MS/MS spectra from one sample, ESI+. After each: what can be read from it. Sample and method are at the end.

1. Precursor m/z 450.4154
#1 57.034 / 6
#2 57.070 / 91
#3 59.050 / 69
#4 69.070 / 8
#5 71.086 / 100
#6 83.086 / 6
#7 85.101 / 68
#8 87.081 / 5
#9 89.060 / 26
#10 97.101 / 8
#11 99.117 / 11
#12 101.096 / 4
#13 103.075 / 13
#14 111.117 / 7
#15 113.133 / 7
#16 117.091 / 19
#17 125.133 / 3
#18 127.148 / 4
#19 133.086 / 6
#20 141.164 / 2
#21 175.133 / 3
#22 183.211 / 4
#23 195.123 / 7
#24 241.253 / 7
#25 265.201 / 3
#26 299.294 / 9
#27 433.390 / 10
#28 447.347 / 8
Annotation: C25H56NO5+; most likely C25H52O5 as [M+NH4]+. No structure assigned. Estimated probability 0.93. Observed at 363 s.
Chance of each structure for C25H52O5 [M+NH4]+: 0.19 CCCCCCCCCCCCCOCC(C)OCC(C)OCC(C)OCC(C)O (in silico); 0.81 not listed
Assigned peaks: m/z 433.390 C25H53O5+ (NH3 lost); m/z 241.253 C16H33O+; m/z 195.123 C8H19O5+; m/z 127.148 C9H19+; m/z 117.091 C6H13O2+; m/z 113.133 C8H17+; m/z 111.117 C8H15+; m/z 103.075 C5H11O2+; m/z 101.096 C6H13O+; m/z 99.117 C7H15+; m/z 97.101 C7H13+; m/z 87.081 C5H11O+; m/z 85.101 C6H13+; m/z 83.086 C6H11+; m/z 71.086 C5H11+; m/z 69.070 C5H9+; m/z 59.050 C3H7O+; m/z 57.070 C4H9+; m/z 57.034 C3H5O+

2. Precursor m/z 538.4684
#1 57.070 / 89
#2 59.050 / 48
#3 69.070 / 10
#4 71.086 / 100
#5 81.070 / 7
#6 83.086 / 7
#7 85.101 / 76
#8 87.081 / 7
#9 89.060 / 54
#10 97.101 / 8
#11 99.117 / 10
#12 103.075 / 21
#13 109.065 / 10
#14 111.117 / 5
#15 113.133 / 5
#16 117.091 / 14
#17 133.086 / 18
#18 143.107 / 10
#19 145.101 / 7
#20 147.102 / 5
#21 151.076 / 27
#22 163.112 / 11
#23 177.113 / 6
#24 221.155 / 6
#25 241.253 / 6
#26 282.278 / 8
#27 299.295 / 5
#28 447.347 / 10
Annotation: C29H64NO7+; most likely C29H60O7 as [M+NH4]+. No structure assigned. Estimated probability 0.90. Observed at 364 s.
Chance of each structure for C29H60O7 [M+NH4]+: 0.25 CCCCCCCCCCCCCOCC(C)OCC(C)OCC(C)OCC(C)OCCOCCO; 0.04 CCCCCCCCCCCCCCOCC(C)OCC(C)OCC(C)OCCOCCOCCO; 0.03 CCCCCCCCCCCCCCCOCC(C)OCC(C)OCCOCCOCCOCCO; 0.68 not listed
Assigned peaks: m/z 282.278 C18H36NO+; m/z 241.253 C16H33O+; m/z 221.155 C14H21O2+; m/z 163.112 C11H15O+; m/z 151.076 C9H11O2+; m/z 147.102 C7H15O3+; m/z 145.101 C11H13+; m/z 143.107 C8H15O2+; m/z 117.091 C6H13O2+; m/z 113.133 C8H17+; m/z 111.117 C8H15+; m/z 109.065 C7H9O+; m/z 103.075 C5H11O2+; m/z 99.117 C7H15+; m/z 97.101 C7H13+; m/z 87.081 C5H11O+; m/z 85.101 C6H13+; m/z 83.086 C6H11+; m/z 81.070 C6H9+; m/z 71.086 C5H11+; m/z 69.070 C5H9+; m/z 59.050 C3H7O+; m/z 57.070 C4H9+

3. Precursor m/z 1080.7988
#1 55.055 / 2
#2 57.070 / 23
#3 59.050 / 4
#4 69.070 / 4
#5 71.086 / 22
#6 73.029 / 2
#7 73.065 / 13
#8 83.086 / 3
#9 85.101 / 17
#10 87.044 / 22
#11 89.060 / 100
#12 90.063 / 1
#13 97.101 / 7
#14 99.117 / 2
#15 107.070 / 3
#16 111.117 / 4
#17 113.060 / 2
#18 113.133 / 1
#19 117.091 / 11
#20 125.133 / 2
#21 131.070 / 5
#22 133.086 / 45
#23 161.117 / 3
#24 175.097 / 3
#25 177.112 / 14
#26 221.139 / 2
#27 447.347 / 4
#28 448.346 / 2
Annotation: C54H114NO19+; most likely C54H110O19 as [M+NH4]+. No structure assigned. Class: Organooxygen compounds. Estimated probability 0.94. Observed at 369 s.
Chance of each structure for C54H110O19 [M+NH4]+: 0.44 CCCCCCCCCCCCCCCCCCOCCOCCOCCOCCOCCOCCOCCOCCOCCOCCOCCOCCOCCOCCOCCOCCOCCOCCO; 0.56 not listed
Assigned peaks: m/z 447.347 C28H47O4+; m/z 177.112 C8H17O4+; m/z 133.086 C6H13O3+; m/z 131.070 C6H11O3+; m/z 117.091 C6H13O2+; m/z 97.101 C7H13+; m/z 89.060 C4H9O2+; m/z 87.044 C4H7O2+; m/z 85.101 C6H13+; m/z 73.065 C4H9O+; m/z 71.086 C5H11+; m/z 69.070 C5H9+; m/z 57.070 C4H9+

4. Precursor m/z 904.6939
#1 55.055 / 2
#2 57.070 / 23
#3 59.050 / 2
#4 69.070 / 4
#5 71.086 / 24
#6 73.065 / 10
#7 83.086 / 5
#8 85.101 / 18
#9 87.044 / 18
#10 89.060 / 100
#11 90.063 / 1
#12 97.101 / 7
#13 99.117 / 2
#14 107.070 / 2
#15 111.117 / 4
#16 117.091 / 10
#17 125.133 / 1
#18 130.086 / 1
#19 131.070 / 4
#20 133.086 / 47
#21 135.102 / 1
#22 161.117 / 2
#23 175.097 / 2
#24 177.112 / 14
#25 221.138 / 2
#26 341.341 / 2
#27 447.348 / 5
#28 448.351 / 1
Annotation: C46H98NO15+; most likely C46H94O15 as [M+NH4]+. No structure assigned. Estimated probability 0.94. Observed at 370 s.
Chance of each structure for C46H94O15 [M+NH4]+: 0.49 CCCCCCCCCCCCCCCCCCOCCOCCOCCOCCOCCOCCOCCOCCOCCOCCOCCOCCOCCOCCO; 0.51 not listed
Assigned peaks: m/z 447.348 C28H47O4+; m/z 177.112 C8H17O4+; m/z 133.086 C6H13O3+; m/z 117.091 C6H13O2+; m/z 97.101 C7H13+; m/z 89.060 C4H9O2+; m/z 87.044 C4H7O2+; m/z 85.101 C6H13+; m/z 83.086 C6H11+; m/z 73.065 C4H9O+; m/z 71.086 C5H11+; m/z 69.070 C5H9+; m/z 57.070 C4H9+

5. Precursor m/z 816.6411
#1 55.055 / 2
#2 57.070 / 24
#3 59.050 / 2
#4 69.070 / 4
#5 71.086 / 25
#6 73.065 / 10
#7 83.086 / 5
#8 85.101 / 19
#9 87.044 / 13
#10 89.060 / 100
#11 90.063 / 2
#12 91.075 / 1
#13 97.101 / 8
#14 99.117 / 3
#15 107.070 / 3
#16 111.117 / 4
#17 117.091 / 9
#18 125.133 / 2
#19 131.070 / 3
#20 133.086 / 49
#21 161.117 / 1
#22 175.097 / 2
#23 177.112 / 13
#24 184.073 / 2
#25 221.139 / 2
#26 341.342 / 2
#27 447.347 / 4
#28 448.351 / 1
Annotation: C42H90NO13+; most likely C42H86O13 as [M+NH4]+. No structure assigned. Estimated probability 0.98. Observed at 371 s.
Chance of each structure for C42H86O13 [M+NH4]+: 0.49 CCCCCCCCCCCCCCCCCCOCCOCCOCCOCCOCCOCCOCCOCCOCCOCCOCCOCCO; 0.51 not listed
Assigned peaks: m/z 447.347 C28H47O4+; m/z 177.112 C8H17O4+; m/z 133.086 C6H13O3+; m/z 117.091 C6H13O2+; m/z 111.117 C8H15+; m/z 97.101 C7H13+; m/z 89.060 C4H9O2+; m/z 87.044 C4H7O2+; m/z 85.101 C6H13+; m/z 83.086 C6H11+; m/z 73.065 C4H9O+; m/z 71.086 C5H11+; m/z 57.070 C4H9+

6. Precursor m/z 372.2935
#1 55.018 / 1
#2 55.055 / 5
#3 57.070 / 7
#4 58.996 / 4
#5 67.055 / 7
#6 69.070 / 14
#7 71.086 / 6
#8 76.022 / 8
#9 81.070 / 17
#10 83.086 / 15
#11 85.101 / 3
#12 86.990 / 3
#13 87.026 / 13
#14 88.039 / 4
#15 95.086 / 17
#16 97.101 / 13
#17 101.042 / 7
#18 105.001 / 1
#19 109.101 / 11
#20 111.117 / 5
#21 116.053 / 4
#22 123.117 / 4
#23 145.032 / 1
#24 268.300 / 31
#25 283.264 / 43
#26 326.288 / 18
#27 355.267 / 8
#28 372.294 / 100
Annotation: C21H42NO2S+; most likely C21H41NO2S as [M+H]+. No structure assigned. Estimated probability 0.85. Observed at 372 s.
Chance of each structure for C21H41NO2S [M+H]+: 0.26 2-(octadec-9-enylamino)-3-sulfanylpropanoic acid, CCCCCCCCC=CCCCCCCCCNC(CS)C(=O)O; 0.07 CCCCCCCCCCCCCCCCCC1NC(C(=O)O)CS1 (in silico); 0.67 not listed
Assigned peaks: m/z 372.294 C21H42NO2S+ precursor; m/z 355.267 C21H39O2S+ (NH3 lost); m/z 326.288 C20H40NS+ (CH2O2 lost); m/z 283.264 C18H35O2+ (C3H7NS lost); m/z 268.300 C18H38N+ (C3H4O2S lost); m/z 123.117 C9H15+; m/z 116.053 C5H10NS+; m/z 111.117 C8H15+; m/z 109.101 C8H13+; m/z 101.042 C5H9S+; m/z 97.101 C7H13+; m/z 95.086 C7H11+; m/z 88.039 C3H6NO2+; m/z 87.026 C4H7S+; m/z 86.990 C3H3OS+; m/z 85.101 C6H13+; m/z 83.086 C6H11+; m/z 81.070 C6H9+; m/z 76.022 C2H6NS+; m/z 71.086 C5H11+; m/z 69.070 C5H9+; m/z 67.055 C5H7+; m/z 58.996 C2H3S+; m/z 57.070 C4H9+; m/z 55.055 C4H7+

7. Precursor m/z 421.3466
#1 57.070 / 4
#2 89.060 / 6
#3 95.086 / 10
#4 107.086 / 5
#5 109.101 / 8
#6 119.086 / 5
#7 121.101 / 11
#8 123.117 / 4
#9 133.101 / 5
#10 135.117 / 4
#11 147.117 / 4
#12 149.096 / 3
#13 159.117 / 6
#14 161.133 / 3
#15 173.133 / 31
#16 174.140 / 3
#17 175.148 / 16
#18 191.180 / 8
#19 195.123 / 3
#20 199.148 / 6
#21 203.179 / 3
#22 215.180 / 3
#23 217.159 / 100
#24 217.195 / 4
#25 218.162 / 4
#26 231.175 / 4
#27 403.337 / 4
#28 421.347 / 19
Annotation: Composition C30H45O+; not identified further. Estimated probability 0.98. Observed at 381 s.
Assigned peaks: m/z 421.347 C30H45O+ precursor; m/z 217.195 C16H25+; m/z 217.159 C15H21O+; m/z 199.148 C15H19+; m/z 191.180 C14H23+; m/z 175.148 C13H19+; m/z 173.133 C13H17+; m/z 159.117 C12H15+; m/z 133.101 C10H13+; m/z 119.086 C9H11+; m/z 109.101 C8H13+; m/z 107.086 C8H11+; m/z 95.086 C7H11+; m/z 57.070 C4H9+

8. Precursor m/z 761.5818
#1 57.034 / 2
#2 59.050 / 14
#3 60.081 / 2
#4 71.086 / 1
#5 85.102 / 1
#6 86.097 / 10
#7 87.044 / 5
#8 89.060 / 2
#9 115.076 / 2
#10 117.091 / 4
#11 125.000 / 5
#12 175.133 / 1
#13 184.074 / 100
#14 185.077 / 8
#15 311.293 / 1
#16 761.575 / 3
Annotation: Composition C41H82N2O8P+; not identified further. Estimated probability 0.97. Observed at 437 s.
Assigned peaks: m/z 761.575 C41H82N2O8P+ precursor; m/z 184.074 C5H15NO4P+; m/z 125.000 C2H6O4P+; m/z 117.091 C6H13O2+; m/z 87.044 C4H7O2+; m/z 86.097 C5H12N+; m/z 59.050 C3H7O+

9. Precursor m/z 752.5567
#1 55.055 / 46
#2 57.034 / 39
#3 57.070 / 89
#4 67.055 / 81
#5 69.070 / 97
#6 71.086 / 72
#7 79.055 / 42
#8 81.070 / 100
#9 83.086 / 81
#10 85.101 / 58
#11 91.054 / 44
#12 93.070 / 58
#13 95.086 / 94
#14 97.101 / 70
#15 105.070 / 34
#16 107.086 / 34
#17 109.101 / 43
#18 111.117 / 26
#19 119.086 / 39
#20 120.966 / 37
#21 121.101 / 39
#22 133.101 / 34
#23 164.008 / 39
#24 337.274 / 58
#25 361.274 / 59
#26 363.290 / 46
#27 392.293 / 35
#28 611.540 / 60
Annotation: Composition C43H79NO7P+; not identified further. Estimated probability 0.97. Observed at 461 s.
Assigned peaks: m/z 611.540 C41H71O3+ (C2H8NO4P lost); m/z 392.293 C20H43NO4P+; m/z 363.290 C23H39O3+; m/z 361.274 C23H37O3+; m/z 337.274 C21H37O3+; m/z 133.101 C10H13+; m/z 119.086 C9H11+; m/z 111.117 C8H15+; m/z 109.101 C8H13+; m/z 107.086 C8H11+; m/z 105.070 C8H9+; m/z 97.101 C7H13+; m/z 95.086 C7H11+; m/z 93.070 C7H9+; m/z 91.054 C7H7+; m/z 85.101 C6H13+; m/z 83.086 C6H11+; m/z 81.070 C6H9+; m/z 79.055 C6H7+; m/z 71.086 C5H11+; m/z 69.070 C5H9+; m/z 67.055 C5H7+; m/z 57.070 C4H9+; m/z 57.034 C3H5O+; m/z 55.055 C4H7+

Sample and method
Organism: Homo sapiens
Mass spectrometer: Q Exactive
Sample: method: C18 positive ESI, Q Exactive; extract: ethanol-water (9:1); clinical group: healthy; material: vagina
Dataset: Amerindians UrbanizationGradient
Keywords: feces, urine, skin, urban
MassIVE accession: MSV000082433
